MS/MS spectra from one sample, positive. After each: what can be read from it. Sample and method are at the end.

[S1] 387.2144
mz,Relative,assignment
387.215,999,C21H32NaO5+ precursor
247.167,622,C14H24NaO2+
248.170,59,
163.073,32,C8H12NaO2+
177.089,24,
163.036,23,
332.128,22,
81.070,16,
165.088,16,
95.086,13,
195.100,13,
Result: C21H32NaO5+; most likely C21H32O5 as [M+Na]+. No structure assigned. Elutes at 270 s.
Candidates for C21H32O5 [M+Na]+, with the chance of each: Talarolutin B, CC1CC(=O)C2=C(O1)OC1(C)CCC3C(C)(C)C(O)CC(O)C3(C)C1C2: 21% | Tricycloalternarene 6a, CC(CCC(O)C(C)(C)O)C1=CCC2(C)OC3=C(CC12)C(=O)CCC3O: 11% | Tricycloalternarene E, CC(CO)CCCC(C)C1=CCC2(C)OC3=C(CC12O)C(=O)C(O)CC3: 11% | Tricycloalternarene 6b, CC(CCC(O)C(C)(C)O)C1=CCC2(C)OC3=C(CC12)C(=O)C(O)CC3: 8% | something else: 49%

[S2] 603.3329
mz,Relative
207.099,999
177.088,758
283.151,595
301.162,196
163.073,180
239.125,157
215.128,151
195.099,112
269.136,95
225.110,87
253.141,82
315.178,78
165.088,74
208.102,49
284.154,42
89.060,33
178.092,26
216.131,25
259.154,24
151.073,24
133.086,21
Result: Unassigned. Elutes at 259 s.

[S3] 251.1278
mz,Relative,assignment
209.081,999,C11H13O4+ (loss of C3H6)
211.097,702,C11H15O4+ (loss of C3H4)
179.070,564,C10H11O3+ (loss of C4H8O)
197.081,472,C10H13O4+ (loss of C4H6)
139.039,307,C7H7O3+
251.127,300,C14H19O4+ precursor
123.044,285,C7H7O2+
151.039,249,C8H7O3+
210.085,242,
193.050,189,C10H9O4+ (loss of C4H10)
191.070,175,C11H11O3+ (loss of C3H8O)
209.115,164,
69.034,148,C4H5O+
83.049,117,C5H7O+
233.117,116,C14H17O3+ (loss of H2O)
163.075,113,C10H11O2+ (loss of C4H8O2)
99.044,101,C5H7O2+
191.107,98,C12H15O2+ (loss of C2H4O2)
57.034,80,C3H5O+
135.080,79,C9H11O+
105.070,70,C8H9+
153.091,69,C9H13O2+ (loss of C5H6O2)
71.049,63,C4H7O+
233.153,62,
95.049,59,C6H7O+
165.091,57,C10H13O2+ (loss of C4H6O2)
133.065,56,C9H9O+
149.060,55,C9H9O2+
233.081,55,
205.086,54,C12H13O3+ (loss of C2H6O)
81.070,52,C6H9+
137.060,51,C8H9O2+
95.086,50,C7H11+
145.101,46,C11H13+
139.075,44,C8H11O2+
123.081,43,C8H11O+
Result: C14H19O4+; most likely C14H18O4 as [M+H]+. No structure assigned. Elutes at 254 s.

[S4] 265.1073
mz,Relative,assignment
139.039,999,C7H7O3+
203.107,817,C13H15O2+ (loss of CH2O3)
265.107,803,C14H17O5+ precursor
247.097,406,C14H15O4+ (loss of H2O)
83.049,245,C5H7O+
191.107,120,C12H15O2+ (loss of C2H2O3)
219.102,99,C13H15O3+ (loss of CH2O2)
135.044,93,C8H7O2+
159.080,77,C11H11O+
204.110,65,
188.083,63,
131.086,52,C10H11+
177.091,49,C11H13O2+ (loss of C3H4O3)
163.112,40,
140.042,38,
143.086,36,
171.080,32,
187.076,31,
175.112,30,
248.100,29,
173.096,28,
160.088,23,
Result: The ion is C14H17O5+. Elutes at 258 s.

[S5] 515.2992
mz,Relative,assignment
515.296,999,C28H44NaO7+ precursor
387.214,477,C21H32NaO5+
388.218,57,
199.133,25,C11H19O3+
425.253,16,
497.284,16,
95.084,15,
151.072,14,
81.069,13,
163.071,13,
177.087,11,
209.079,10,
Result: C28H44NaO7+; most likely C28H44O7 as [M+Na]+. No structure assigned. Elutes at 264 s.

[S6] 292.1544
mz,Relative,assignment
198.076,999,C9H12NO4+ (loss of C7H10)
292.154,828,C16H22NO4+ precursor
274.144,232,C16H20NO3+ (loss of H2O)
248.128,174,C14H18NO3+ (loss of C2H4O)
257.081,155,
219.065,137,C12H11O4+ (loss of C4H11N)
154.086,124,C8H12NO2+
95.086,103,C7H11+
275.092,81,
232.097,69,C13H14NO3+ (loss of C3H8O)
175.075,68,C11H11O2+
232.133,62,C14H18NO2+ (loss of C2H4O2)
199.079,56,
180.065,47,C9H10NO3+
95.049,45,C6H7O+
97.065,41,C6H9O+
274.080,38,
229.087,33,
208.097,32,
246.149,31,
196.097,30,
275.199,29,
206.118,27,
256.133,26,
81.070,24,
275.147,23,
166.086,23,
121.065,22,
220.097,21,
Result: C16H22NO4+; most likely C16H21NO4 as [M+H]+. No structure assigned. Elutes at 253 s.

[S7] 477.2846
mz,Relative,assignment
317.175,999,C19H25O4+
133.101,406,C10H13+
459.274,181,C27H39O6+ (loss of H2O)
281.153,160,
209.133,146,C16H17+
318.178,127,
251.143,113,C18H19O+
477.286,95,C27H41O7+ precursor
299.164,93,C19H23O3+
271.169,77,C18H23O2+
269.154,71,C18H21O2+
257.154,61,C17H21O2+
401.232,52,C24H33O5+ (loss of C3H8O2)
85.065,48,C5H9O+
113.060,39,
441.263,34,
460.277,31,
221.133,30,
143.107,26,
253.159,25,
233.133,25,
134.105,23,
423.252,22,
417.142,21,
235.148,20,
Result: The ion is C27H41O7+. Elutes at 260 s.

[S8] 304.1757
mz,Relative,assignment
113.060,999,C6H9O2+
144.066,212,C6H10NO3+
193.050,173,
194.053,109,
98.060,57,C5H8NO+
165.089,47,
69.034,42,C4H5O+
287.165,39,
167.107,38,
121.101,37,
227.127,33,
114.063,32,
195.099,30,
217.050,24,
Result: The ion is C14H26NO6+. Likely class: Carboxylic acids and derivatives. Elutes at 258 s.
Candidates for C14H22O6 [M+NH4]+, with the chance of each: C=C(C)C(=O)OCCOCCOCCOC(=O)C(=C)C: 30% | something else: 70%

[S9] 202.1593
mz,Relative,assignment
202.159,999,C14H20N+ precursor
145.101,500,C11H13+ (loss of C3H7N)
70.065,471,C4H8N+
82.065,346,C5H8N+
105.070,285,C8H9+ (loss of C6H11N)
117.070,269,C9H9+ (loss of C5H11N)
143.086,200,C11H11+ (loss of C3H9N)
79.054,199,C6H7+
144.081,196,C10H10N+ (loss of C4H10)
134.097,187,C9H12N+ (loss of C5H8)
81.070,169,C6H9+
122.097,169,C8H12N+ (loss of C6H8)
107.086,153,C8H11+ (loss of C6H9N)
119.086,144,C9H11+ (loss of C5H9N)
102.091,142,
108.081,136,C7H10N+ (loss of C7H10)
91.054,117,C7H7+
136.112,115,C9H14N+ (loss of C5H6)
95.086,115,C7H11+
121.089,115,C8H11N+•
84.081,115,C5H10N+
93.070,113,C7H9+
157.101,111,C12H13+ (loss of C2H7N)
96.081,108,C6H10N+
159.117,90,C12H15+ (loss of C2H5N)
161.060,90,
94.065,90,C6H8N+
129.070,83,C10H9+ (loss of C4H11N)
175.075,77,
185.133,75,C14H17+ (loss of NH3)
62.060,74,
147.081,73,
133.101,72,C10H13+ (loss of C4H7N)
55.055,71,C4H7+
131.086,70,C10H11+ (loss of C4H9N)
67.054,67,C5H7+
Result: The ion is C14H20N+. Elutes at 265 s.

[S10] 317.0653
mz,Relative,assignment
273.076,999,C15H13O5+ (loss of CO2)
258.052,384,C14H10O5+•
272.081,115,
274.079,88,
249.076,52,
230.057,42,
259.056,42,
102.091,40,
290.091,32,
177.089,31,
242.057,29,
178.092,26,
197.133,25,
255.066,24,
123.117,23,
295.096,21,
203.070,20,
285.040,20,
Result: The ion is C16H13O7+. Elutes at 256 s.

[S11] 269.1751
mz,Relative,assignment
81.070,999,C6H9+
269.175,873,C15H25O4+ precursor
149.133,859,C11H17+
67.054,759,C5H7+
93.070,740,C7H9+
163.073,634,
177.088,630,
107.086,438,C8H11+
121.101,359,C9H13+
159.117,339,C12H15+
79.054,269,C6H7+
69.070,267,C5H9+
95.086,263,C7H11+
57.034,253,C3H5O+
83.086,246,C6H11+
195.138,228,C12H19O2+ (loss of C3H6O2)
97.065,223,C6H9O+
177.127,182,C12H17O+ (loss of C3H8O3)
135.117,180,C10H15+
111.081,160,C7H11O+
251.081,155,
209.081,152,
223.087,149,
133.101,136,C10H13+
207.099,130,
131.086,126,C10H11+
117.070,114,C9H9+
91.054,109,C7H7+
99.081,88,C6H11O+
83.049,86,C5H7O+
71.049,83,C4H7O+
55.055,81,C4H7+
85.065,80,C5H9O+
109.101,65,C8H13+
150.136,61,
151.039,57,
Result: The ion is C15H25O4+. Elutes at 269 s.

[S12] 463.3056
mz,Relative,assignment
445.295,999,C27H41O5+ (loss of H2O)
303.195,869,C19H27O3+
285.185,710,C19H25O2+
427.284,418,C27H39O4+ (loss of 2 H2O)
373.274,396,C24H37O3+ (loss of C3H6O3)
113.060,372,C6H9O2+
463.310,269,C27H43O6+ precursor
285.039,254,
85.065,252,C5H9O+
301.180,251,C19H25O3+
71.049,239,C4H7O+
315.232,215,C21H31O2+
409.273,194,C27H37O3+ (loss of 3 H2O)
267.174,193,
171.117,189,C13H15+
446.299,185,
95.086,164,C7H11+
444.281,163,
107.085,155,C8H11+
165.090,154,C10H13O2+
137.096,153,C9H13O+
185.133,152,C14H17+
109.101,152,C8H13+
284.173,149,
95.049,142,C6H7O+
109.065,140,C7H9O+
381.280,137,C26H37O2+ (loss of CH6O4)
283.170,133,
81.070,131,C6H9+
145.101,131,C11H13+
337.252,128,C24H33O+
67.054,126,C5H7+
169.101,126,C13H13+
197.133,124,C15H17+
399.289,123,C26H39O3+ (loss of CH2O2 + H2O)
133.101,123,C10H13+
Result: The ion is C27H43O6+. Likely class: Steroids and steroid derivatives. Elutes at 253 s.

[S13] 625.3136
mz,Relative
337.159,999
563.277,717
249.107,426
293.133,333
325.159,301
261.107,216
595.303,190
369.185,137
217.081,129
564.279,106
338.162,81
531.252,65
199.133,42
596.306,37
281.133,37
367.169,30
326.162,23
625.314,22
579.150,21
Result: No annotation. Elutes at 269 s.

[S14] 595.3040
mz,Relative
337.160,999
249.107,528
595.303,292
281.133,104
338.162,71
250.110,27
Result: No confident match or formula. Elutes at 267 s.

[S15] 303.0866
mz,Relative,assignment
243.065,999,C14H11O4+ (loss of C2H4O2)
303.086,852,C16H15O6+ precursor
113.060,394,C6H9O2+
275.091,377,C15H15O5+ (loss of CO)
244.072,322,
215.070,223,C13H11O3+ (loss of C3H4O3)
285.076,98,C16H13O5+ (loss of H2O)
271.060,94,C15H11O5+ (loss of CH4O)
247.060,87,C13H11O5+ (loss of C3H4O)
261.076,85,C14H13O5+ (loss of C2H2O)
259.097,77,C15H15O4+ (loss of CO2)
151.039,77,C8H7O3+
179.034,67,C9H7O4+
227.070,56,C14H11O3+ (loss of C2H4O3)
165.088,56,
193.050,51,C10H9O4+
195.099,45,
257.081,42,C15H13O4+ (loss of CH2O2)
153.055,40,C8H9O3+
276.095,39,
187.075,38,
217.050,33,
207.029,31,
177.090,30,
189.054,30,
219.065,28,
245.077,27,
163.073,27,
253.050,27,
235.097,25,
178.093,24,
81.070,23,
241.086,22,
164.077,22,
285.186,22,
226.063,21,
Result: C16H15O6+; most likely C16H14O6 as [M+H]+. No structure assigned. Elutes at 268 s.

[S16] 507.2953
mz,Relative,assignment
127.075,999,C7H11O2+
363.217,795,C21H31O5+
69.070,632,C5H9+
71.049,439,C4H7O+
345.206,335,C21H29O4+
277.143,334,C16H21O4+
111.081,310,C7H11O+
129.091,255,C7H13O2+
81.070,247,C6H9+
217.123,223,C14H17O2+
189.091,218,C12H13O2+
219.138,217,C14H19O2+
109.065,188,C7H9O+
249.148,187,C15H21O3+
163.073,181,
205.122,161,C13H17O2+
191.106,161,C12H15O2+
187.075,161,C12H11O2+
507.288,160,
247.134,155,
215.106,153,C14H15O2+
83.086,143,C6H11+
315.195,142,C20H27O3+
189.127,132,C13H17O+
317.210,130,C20H29O3+
95.086,130,C7H11+
161.096,129,C11H13O+
335.222,129,C20H31O4+
229.122,121,C15H17O2+
97.065,112,C6H9O+
364.220,112,
489.285,109,C28H41O7+ (loss of H2O)
121.101,105,C9H13+
99.081,97,C6H11O+
327.197,97,C21H27O3+
177.089,95,
Result: Ion formula probably C28H43O8+. Elutes at 254 s.

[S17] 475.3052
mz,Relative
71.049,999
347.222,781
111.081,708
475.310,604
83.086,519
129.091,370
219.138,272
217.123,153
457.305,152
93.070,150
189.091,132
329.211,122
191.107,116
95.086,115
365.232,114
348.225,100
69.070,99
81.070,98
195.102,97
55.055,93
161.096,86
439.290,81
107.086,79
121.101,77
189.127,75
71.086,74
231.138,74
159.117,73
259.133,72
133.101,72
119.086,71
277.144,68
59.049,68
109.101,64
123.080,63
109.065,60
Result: Not annotated. Elutes at 265 s.

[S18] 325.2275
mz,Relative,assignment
86.096,999,C5H12N+
91.054,562,C7H7+ benzyl/tropylium
325.227,551,C21H29N2O+ precursor
233.165,411,C14H21N2O+ (loss of C7H8)
84.081,120,C5H10N+
62.060,43,
234.168,32,
87.100,27,
Result: Level 2: Denatonium | C21H29N2O | [M]+ | CC[N+](CC)(CC(=O)Nc1c(C)cccc1C)Cc1ccccc1. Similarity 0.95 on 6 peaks. Elutes at 255 s.

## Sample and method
Organism: Alternaria
Mass spectrometer: Q Exactive
Study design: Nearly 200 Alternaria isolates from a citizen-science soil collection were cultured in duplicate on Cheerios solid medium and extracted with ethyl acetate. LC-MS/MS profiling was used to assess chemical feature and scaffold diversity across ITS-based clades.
Extract: ethyl acetate
Material: fungal culture extract
Time: 3 weeks
Method: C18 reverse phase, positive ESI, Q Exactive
Study: Chemical and Genetic Fungal Diversity
